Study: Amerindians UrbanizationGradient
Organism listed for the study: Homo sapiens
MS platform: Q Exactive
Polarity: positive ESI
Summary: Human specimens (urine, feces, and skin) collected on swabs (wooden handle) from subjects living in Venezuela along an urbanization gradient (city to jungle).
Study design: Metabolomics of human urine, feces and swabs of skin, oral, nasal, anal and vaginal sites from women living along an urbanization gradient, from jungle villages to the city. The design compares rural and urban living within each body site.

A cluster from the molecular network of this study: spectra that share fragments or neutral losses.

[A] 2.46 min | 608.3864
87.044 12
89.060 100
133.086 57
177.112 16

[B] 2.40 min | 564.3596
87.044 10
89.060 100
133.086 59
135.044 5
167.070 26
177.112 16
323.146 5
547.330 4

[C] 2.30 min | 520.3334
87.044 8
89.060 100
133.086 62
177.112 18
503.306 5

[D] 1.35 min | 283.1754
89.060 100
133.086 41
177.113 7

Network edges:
A - C: 88.053 (+C4H8O2)
A - D: 325.211 (+C14H31NO7)
A - B: 44.027 (+C2H4O)

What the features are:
A: Tentative: HO-PEG13-OH (C26H54O14, [M+NH4]+), C(COCCOCCOCCOCCOCCOCCO)OCCOCCOCCOCCOCCOCCO, or a close isomer.
C: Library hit: undecaethylene glycol; C22H46O12; [M+NH4]+; OCCOCCOCCOCCOCCOCCOCCOCCOCCOCCOCCO.
D: C12H26O7, seen as [M+H]+. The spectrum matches Hexaethylene glycol, OCCOCCOCCOCCOCCOCCO (MSI level 2).
B: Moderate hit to dodecaethylene glycol, OCCOCCOCCOCCOCCOCCOCCOCCOCCOCCOCCOCCO; C24H50O13 as [M+NH4]+. The formula is firmer than the structure.
